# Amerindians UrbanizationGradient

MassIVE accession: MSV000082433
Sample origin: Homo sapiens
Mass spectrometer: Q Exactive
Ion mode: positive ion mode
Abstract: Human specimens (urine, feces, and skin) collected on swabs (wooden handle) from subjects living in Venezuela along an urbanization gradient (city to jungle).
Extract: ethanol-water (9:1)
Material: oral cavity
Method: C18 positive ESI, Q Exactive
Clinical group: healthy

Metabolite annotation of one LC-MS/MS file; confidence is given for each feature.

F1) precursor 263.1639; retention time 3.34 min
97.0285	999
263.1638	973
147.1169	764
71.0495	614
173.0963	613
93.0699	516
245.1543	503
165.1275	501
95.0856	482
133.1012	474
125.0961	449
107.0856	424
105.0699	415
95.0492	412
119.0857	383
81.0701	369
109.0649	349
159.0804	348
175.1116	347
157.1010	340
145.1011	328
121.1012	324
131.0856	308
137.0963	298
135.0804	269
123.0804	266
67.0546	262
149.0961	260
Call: Ion formula C16H23O3+; adduct and structure open.

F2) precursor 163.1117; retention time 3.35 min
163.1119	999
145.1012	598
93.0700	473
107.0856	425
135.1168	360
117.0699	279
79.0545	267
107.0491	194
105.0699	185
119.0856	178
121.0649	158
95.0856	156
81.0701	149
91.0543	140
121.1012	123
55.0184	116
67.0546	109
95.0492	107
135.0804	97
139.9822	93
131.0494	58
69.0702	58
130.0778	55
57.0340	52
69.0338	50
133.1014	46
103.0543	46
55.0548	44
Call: Ion formula C11H15O+; adduct and structure open.

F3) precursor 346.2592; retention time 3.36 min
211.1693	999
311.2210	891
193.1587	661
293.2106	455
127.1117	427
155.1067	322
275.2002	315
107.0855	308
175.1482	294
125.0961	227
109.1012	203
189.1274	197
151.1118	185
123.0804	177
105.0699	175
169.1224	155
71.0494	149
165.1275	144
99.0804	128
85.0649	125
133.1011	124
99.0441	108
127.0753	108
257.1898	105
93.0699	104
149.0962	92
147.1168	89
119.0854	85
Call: C18H36NO5+; most likely C18H32O5 as [M+NH4]+. No structure assigned.

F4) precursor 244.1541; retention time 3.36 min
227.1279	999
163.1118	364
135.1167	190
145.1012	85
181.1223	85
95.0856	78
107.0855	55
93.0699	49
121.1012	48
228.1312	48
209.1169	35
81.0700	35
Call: Ion formula C12H22NO4+; adduct and structure open.

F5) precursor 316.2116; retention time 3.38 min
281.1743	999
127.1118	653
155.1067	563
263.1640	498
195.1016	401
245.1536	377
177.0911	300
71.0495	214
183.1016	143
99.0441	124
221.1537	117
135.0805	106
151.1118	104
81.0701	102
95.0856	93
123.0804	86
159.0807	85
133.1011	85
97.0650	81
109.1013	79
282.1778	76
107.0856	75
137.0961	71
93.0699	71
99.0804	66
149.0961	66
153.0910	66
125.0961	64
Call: C16H30NO5+; most likely C16H26O5 as [M+NH4]+. No structure assigned.

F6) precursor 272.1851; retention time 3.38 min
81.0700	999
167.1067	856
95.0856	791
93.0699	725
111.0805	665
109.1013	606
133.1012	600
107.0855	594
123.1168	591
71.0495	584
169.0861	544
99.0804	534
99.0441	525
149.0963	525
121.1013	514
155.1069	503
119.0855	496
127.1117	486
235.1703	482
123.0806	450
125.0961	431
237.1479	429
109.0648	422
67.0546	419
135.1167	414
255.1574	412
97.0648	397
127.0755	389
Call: Ion formula probably C14H26NO4+.

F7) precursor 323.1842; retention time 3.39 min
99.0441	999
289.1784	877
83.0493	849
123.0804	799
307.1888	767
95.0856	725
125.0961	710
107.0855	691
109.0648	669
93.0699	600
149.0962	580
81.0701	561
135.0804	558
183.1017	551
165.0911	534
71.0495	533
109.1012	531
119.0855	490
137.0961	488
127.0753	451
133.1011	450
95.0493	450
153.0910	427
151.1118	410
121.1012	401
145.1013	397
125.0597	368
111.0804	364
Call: Ion formula C18H27O5+; adduct and structure open. This ion alone may not settle the call.

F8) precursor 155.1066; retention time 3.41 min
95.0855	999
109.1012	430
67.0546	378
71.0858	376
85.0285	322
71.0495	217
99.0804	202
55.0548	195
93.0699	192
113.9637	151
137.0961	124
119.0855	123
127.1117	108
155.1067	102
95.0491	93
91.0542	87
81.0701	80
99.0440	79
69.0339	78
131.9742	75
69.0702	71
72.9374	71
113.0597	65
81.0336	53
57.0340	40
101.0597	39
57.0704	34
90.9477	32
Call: Ion formula C9H15O2+; adduct and structure open.
